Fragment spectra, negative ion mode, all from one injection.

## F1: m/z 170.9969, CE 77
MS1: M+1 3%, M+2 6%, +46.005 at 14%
W (≤ 10 %) at m/z 89.0244 [C3H5O3-] 127.1129.
M (10–50 %) at m/z 59.0138 [C2H3O2-] 79.9574.
S (> 50 %) at m/z 96.9601 [HO4S-] 170.9969 [C3H7O6S- (precursor)].
Interpretation: The ion is C3H7O6S-. RT = 1.8 min

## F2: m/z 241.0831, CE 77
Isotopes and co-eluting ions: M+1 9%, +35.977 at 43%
M (10–50 %) at m/z 61.9884 72.9280 79.9574 92.0784 122.9765 125.0357 [C5H5N2O2-] 132.9760 140.9865 151.1039 184.0023 195.0417 [C8H7N2O4-] 197.1550 225.0265.
S (> 50 %) at m/z 59.0139 [C2H3O2-] 151.0515 [C7H7N2O2-] 241.0845 [C10H13N2O5- (precursor)].
Interpretation: The ion is C10H13N2O5-. RT = 1.9 min

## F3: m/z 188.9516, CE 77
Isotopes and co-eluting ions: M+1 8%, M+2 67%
S (> 50 %) at m/z 144.9618 [C6H3Cl2-].
Interpretation: C7H3Cl2O2-; most likely C7H4Cl2O2 as [M-H]-. No structure assigned. Class: Benzene and substituted derivatives. RT = 1.8 min.
Chance of each structure for C7H4Cl2O2 [M-H]-: 41% 2,4-Dichlorobenzoic acid, O=C(O)c1ccc(Cl)cc1Cl; 14% 3,4-dichlorobenzoic acid, O=C(O)c1ccc(Cl)c(Cl)c1; 14% 2,5-dichlorobenzoic acid, O=C(O)c1cc(Cl)ccc1Cl; 31% something else

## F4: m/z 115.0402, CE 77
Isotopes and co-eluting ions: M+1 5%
W (≤ 10 %) at m/z 41.0033 [C2HO-] 42.0067 43.0100 43.0189 [C2H3O-] 59.0138 [C2H3O2-] 71.0502 [C4H7O-] 86.9998 87.0088 [C3H3O3-] 102.0102.
M (10–50 %) at m/z 71.0139 [C3H3O2-] 87.0453 [C4H7O2-] 97.9313.
S (> 50 %) at m/z 115.0402 [C5H7O3- (precursor)].
Interpretation: The ion is C5H7O3-. RT = 1.7 min

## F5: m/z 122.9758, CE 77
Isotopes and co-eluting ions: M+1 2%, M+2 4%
M (10–50 %) at m/z 94.9809 [CH3O3S-].
S (> 50 %) at m/z 79.9574 122.9759 [C2H3O4S- (precursor)].
Interpretation: C2H3O4S-; most likely C2H4O4S as [M-H]-. No structure assigned. RT = 1.7 min.
Chance of each structure for C2H4O4S [M-H]-: 48% Sulfoacetaldehyde, O=CCS(=O)(=O)O; 4% oxirane-2-sulfonic acid, O=S(=O)(O)C1CO1; 48% something else

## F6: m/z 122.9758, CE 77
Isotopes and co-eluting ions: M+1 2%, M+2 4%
M (10–50 %) at m/z 94.9809 [CH3O3S-].
S (> 50 %) at m/z 79.9574 122.9759 [C2H3O4S- (precursor)].
Interpretation: C2H3O4S-; most likely C2H4O4S as [M-H]-. No structure assigned. RT = 1.7 min.
Chance of each structure for C2H4O4S [M-H]-: 48% Sulfoacetaldehyde, O=CCS(=O)(=O)O; 4% oxirane-2-sulfonic acid, O=S(=O)(O)C1CO1; 48% something else

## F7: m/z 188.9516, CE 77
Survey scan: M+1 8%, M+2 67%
W (≤ 10 %) at m/z 188.9518 [C7H3Cl2O2- (precursor)].
S (> 50 %) at m/z 144.9618 [C6H3Cl2-].
Interpretation: C7H3Cl2O2-; most likely C7H4Cl2O2 as [M-H]-. No structure assigned. RT = 1.8 min.
Chance of each structure for C7H4Cl2O2 [M-H]-: 37% 2,4-Dichlorobenzoic acid, O=C(O)c1ccc(Cl)cc1Cl; 16% 3,4-dichlorobenzoic acid, O=C(O)c1ccc(Cl)c(Cl)c1; 13% 2,5-dichlorobenzoic acid, O=C(O)c1cc(Cl)ccc1Cl; 34% something else

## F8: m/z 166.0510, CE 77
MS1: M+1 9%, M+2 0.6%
W (≤ 10 %) at m/z 79.0190 [C5H3O-] 120.0455 [C7H6NO-].
M (10–50 %) at m/z 136.0405 [C7H6NO2-].
S (> 50 %) at m/z 108.0455 [C6H6NO-] 138.0561 [C7H8NO2-] 166.0509 [C8H8NO3- (precursor)].
Interpretation: Neutral formula C8H9NO3 ([M-H]-); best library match Pyridoxal, SMILES Cc1ncc(CO)c(C=O)c1O. RT = 1.9 min

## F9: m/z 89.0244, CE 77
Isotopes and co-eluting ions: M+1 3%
W (≤ 10 %) at m/z 41.0033 [C2HO-] 44.9982 [CHO2-] 58.0062 59.0138 [C2H3O2-] 72.9931 [C2HO3-] 87.0089.
M (10–50 %) at m/z 43.0189 [C2H3O-] 71.0139 [C3H3O2-].
S (> 50 %) at m/z 89.0244 [C3H5O3- (precursor)].
Interpretation: The ion is C3H5O3-. Class: Organooxygen compounds. Possibly formed in the source. RT = 1.8 min

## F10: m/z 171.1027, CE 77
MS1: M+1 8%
W (≤ 10 %) at m/z 41.0033 [C2HO-] 57.0346 [C3H5O-] 79.9574 83.0504 [C5H7O-] 96.9601 97.0657 [C6H9O-] 111.0203 111.0817 [C7H11O-] 125.0973 [C8H13O-] 127.0136 136.8629.
M (10–50 %) at m/z 59.0138 [C2H3O2-] 71.0503 [C4H7O-] 89.0245 [C3H5O3-] 99.0816 [C6H11O-] 127.1129 [C8H15O-] 153.0922 [C9H13O2-].
S (> 50 %) at m/z 171.1028 [C9H15O3- (precursor)].
Interpretation: The ion is C9H15O3-. RT = 1.9 min

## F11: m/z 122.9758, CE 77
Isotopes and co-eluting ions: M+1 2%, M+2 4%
M (10–50 %) at m/z 94.9808 [CH3O3S-].
S (> 50 %) at m/z 79.9574 122.9758 [C2H3O4S- (precursor)].
Interpretation: C2H3O4S-; most likely C2H4O4S as [M-H]-. No structure assigned. RT = 1.8 min.
Chance of each structure for C2H4O4S [M-H]-: 48% Sulfoacetaldehyde, O=CCS(=O)(=O)O; 4% oxirane-2-sulfonic acid, O=S(=O)(O)C1CO1; 48% something else

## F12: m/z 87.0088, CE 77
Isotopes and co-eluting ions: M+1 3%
W (≤ 10 %) at m/z 41.9985 44.0142 44.9982 [CHO2-] 59.0139 [C2H3O2-] 72.9931 [C2HO3-].
M (10–50 %) at m/z 41.0033 [C2HO-].
S (> 50 %) at m/z 87.0088 [C3H3O3- (precursor)].
Interpretation: The ion is C3H3O3-. RT = 1.8 min

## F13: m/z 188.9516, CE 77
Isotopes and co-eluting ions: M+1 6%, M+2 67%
W (≤ 10 %) at m/z 57.0346 59.0139.
S (> 50 %) at m/z 144.9618 [C6H3Cl2-].
Interpretation: C7H3Cl2O2-; most likely C7H4Cl2O2 as [M-H]-. No structure assigned. RT = 1.9 min.
Chance of each structure for C7H4Cl2O2 [M-H]-: 21% 2,4-Dichlorobenzoic acid, O=C(O)c1ccc(Cl)cc1Cl; 8% 3,4-dichlorobenzoic acid, O=C(O)c1ccc(Cl)c(Cl)c1; 7% 2,5-dichlorobenzoic acid, O=C(O)c1cc(Cl)ccc1Cl; 5% 2,6-dichlorobenzoic acid, O=C(O)c1c(Cl)cccc1Cl; 4% 2,3-dichlorobenzoic acid, O=C(O)c1cccc(Cl)c1Cl; 55% something else

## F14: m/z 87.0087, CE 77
W (≤ 10 %) at m/z 44.9983 [CHO2-] 59.0139 [C2H3O2-] 68.9341 72.9931 [C2HO3-].
M (10–50 %) at m/z 41.0033 [C2HO-].
S (> 50 %) at m/z 87.0088 [C3H3O3- (precursor)].
Interpretation: The ion is C3H3O3-. RT = 1.7 min

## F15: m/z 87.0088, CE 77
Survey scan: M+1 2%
W (≤ 10 %) at m/z 41.9986 44.9982 [CHO2-] 58.0060 59.0139 [C2H3O2-] 72.9932 [C2HO3-] 81.0378.
M (10–50 %) at m/z 41.0033 [C2HO-].
S (> 50 %) at m/z 87.0088 [C3H3O3- (precursor)].
Interpretation: The ion is C3H3O3-. RT = 1.8 min

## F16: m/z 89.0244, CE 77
W (≤ 10 %) at m/z 41.0033 [C2HO-] 44.9586 59.0139 [C2H3O2-] 71.0139 [C3H3O2-] 72.9931 [C2HO3-] 76.8813 87.0090.
M (10–50 %) at m/z 43.0189 [C2H3O-].
S (> 50 %) at m/z 89.0245 [C3H5O3- (precursor)].
Interpretation: The ion is C3H5O3-. RT = 1.7 min

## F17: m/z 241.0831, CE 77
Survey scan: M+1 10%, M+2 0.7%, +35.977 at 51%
W (≤ 10 %) at m/z 76.9704 85.8737 113.1203 124.0405 [C6H6NO2-] 142.1158 142.1320 159.1027 195.1784 198.0777 [C9H12NO4-] 205.9265.
M (10–50 %) at m/z 59.0138 [C2H3O2-] 61.9883 79.9575 125.0359 [C5H5N2O2-] 151.0513 [C7H7N2O2-] 184.0020 197.1543.
S (> 50 %) at m/z 241.0835 [C10H13N2O5- (precursor)].
Interpretation: The ion is C10H13N2O5-. Class: Pyrimidine nucleosides. RT = 1.9 min

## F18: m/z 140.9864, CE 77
W (≤ 10 %) at m/z 94.9809 [CH3O3S-].
M (10–50 %) at m/z 79.9574 122.9759 [C2H3O4S-] 140.9864 [C2H5O5S- (precursor)].
S (> 50 %) at m/z 59.0139 [C2H3O2-].
Interpretation: The ion is C2H5O5S-. Class: Organic sulfonic acids and derivatives. RT = 1.8 min

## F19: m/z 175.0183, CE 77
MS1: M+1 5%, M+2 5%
W (≤ 10 %) at m/z 45.9934 81.0458 [C4H5N2-] 87.0087 115.0039 115.9208 127.0037 154.9473 156.9441.
S (> 50 %) at m/z 79.9574 175.0182 [C5H7N2O3S- (precursor)].
Interpretation: C5H7N2O3S-; most likely C5H8N2O3S as [M-H]-. No structure assigned. RT = 1.9 min.
Chance of each structure for C5H8N2O3S [M-H]-: 14% Cc1nccn1CS(=O)(=O)O (in silico); 3% Cn1ccnc1CS(=O)(=O)O (in silico); 83% something else

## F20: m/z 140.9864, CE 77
M (10–50 %) at m/z 79.9574 94.9809 [CH3O3S-] 140.9865 [C2H5O5S- (precursor)].
S (> 50 %) at m/z 59.0139 [C2H3O2-] 122.9759 [C2H3O4S-].
Interpretation: The ion is C2H5O5S-. RT = 1.7 min

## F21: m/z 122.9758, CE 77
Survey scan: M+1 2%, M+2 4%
M (10–50 %) at m/z 94.9809 [CH3O3S-].
S (> 50 %) at m/z 79.9574 122.9759 [C2H3O4S- (precursor)].
Interpretation: C2H3O4S-; most likely C2H4O4S as [M-H]-. No structure assigned. RT = 1.9 min.
Chance of each structure for C2H4O4S [M-H]-: 48% Sulfoacetaldehyde, O=CCS(=O)(=O)O; 4% oxirane-2-sulfonic acid, O=S(=O)(O)C1CO1; 48% something else

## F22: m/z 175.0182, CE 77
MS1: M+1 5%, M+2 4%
W (≤ 10 %) at m/z 45.9935 115.9208.
M (10–50 %) at m/z 81.0459 [C4H5N2-].
S (> 50 %) at m/z 79.9574 175.0183 [C5H7N2O3S- (precursor)].
Interpretation: C5H7N2O3S-; most likely C5H8N2O3S as [M-H]-. No structure assigned. RT = 1.7 min.
Chance of each structure for C5H8N2O3S [M-H]-: 14% Cc1nccn1CS(=O)(=O)O (in silico); 3% Cn1ccnc1CS(=O)(=O)O (in silico); 83% something else

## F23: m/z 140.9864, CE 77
W (≤ 10 %) at m/z 94.9808.
M (10–50 %) at m/z 79.9574 122.9758 [C2H3O4S-] 140.9864 [C2H5O5S- (precursor)].
S (> 50 %) at m/z 59.0138 [C2H3O2-].
Interpretation: The ion is C2H5O5S-. Class: Organic sulfonic acids and derivatives. RT = 1.8 min

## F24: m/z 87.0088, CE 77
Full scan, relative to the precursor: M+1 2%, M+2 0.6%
W (≤ 10 %) at m/z 44.9983 [CHO2-] 59.0139 [C2H3O2-] 72.9931 [C2HO3-].
M (10–50 %) at m/z 41.0033 [C2HO-].
S (> 50 %) at m/z 87.0087 [C3H3O3- (precursor)].
Interpretation: The ion is C3H3O3-. RT = 1.9 min

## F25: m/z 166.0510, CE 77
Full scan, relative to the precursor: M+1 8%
W (≤ 10 %) at m/z 79.0190 [C5H3O-] 92.0507 [C6H6N-] 136.0406 [C7H6NO2-].
S (> 50 %) at m/z 108.0456 [C6H6NO-] 138.0562 [C7H8NO2-] 166.0510 [C8H8NO3- (precursor)].
Interpretation: C8H9NO3, seen as [M-H]-. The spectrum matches Pyridoxal, Cc1ncc(CO)c(C=O)c1O (MSI level 2). RT = 1.7 min

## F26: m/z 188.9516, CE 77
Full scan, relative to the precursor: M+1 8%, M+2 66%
W (≤ 10 %) at m/z 188.9516 [C7H3Cl2O2- (precursor)].
S (> 50 %) at m/z 144.9619 [C6H3Cl2-].
Interpretation: The ion is C7H3Cl2O2-. RT = 1.6 min

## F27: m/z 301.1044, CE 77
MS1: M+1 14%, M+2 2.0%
W (≤ 10 %) at m/z 54.9636 75.0795 76.9701 121.0297 [C7H5O2-] 133.8546 149.9282 165.0401 [C5H9O6-] 218.9971 296.9724.
M (10–50 %) at m/z 61.9884.
S (> 50 %) at m/z 59.0138 [C2H3O2-] 241.0828 [C10H13N2O5-].
Interpretation: The ion is C12H17N2O7-. RT = 1.9 min

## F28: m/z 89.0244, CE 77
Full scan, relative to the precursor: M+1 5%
W (≤ 10 %) at m/z 41.0033 [C2HO-] 44.9982 [CHO2-] 58.0060 59.0139 [C2H3O2-].
M (10–50 %) at m/z 43.0189 [C2H3O-] 71.0139 [C3H3O2-].
S (> 50 %) at m/z 89.0244 [C3H5O3- (precursor)].
Interpretation: The ion is C3H5O3-. RT = 1.8 min

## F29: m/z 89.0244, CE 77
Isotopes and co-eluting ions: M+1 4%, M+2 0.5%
W (≤ 10 %) at m/z 41.0033 [C2HO-] 44.9983 [CHO2-] 53.9321 58.0060 59.0138 [C2H3O2-] 72.9931 [C2HO3-] 87.0088.
M (10–50 %) at m/z 43.0189 [C2H3O-] 71.0138 [C3H3O2-].
S (> 50 %) at m/z 89.0244 [C3H5O3- (precursor)].
Interpretation: The ion is C3H5O3-. Possibly formed in the source. RT = 1.9 min

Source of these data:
Organism or sample type: Mus musculus
Instrument: Thermo orbitrap exploris 240
This injection: time: 6 h; treatment: 13C-labelled BCAA (Leu, Ile, Val) tracer; genotype: control (empty vector); material: differentiated brown adipocytes; Cell; chromatography: HILIC; ACQUITY UPLC BEH Amide (100 × 2.1mm, 1.7um)
Data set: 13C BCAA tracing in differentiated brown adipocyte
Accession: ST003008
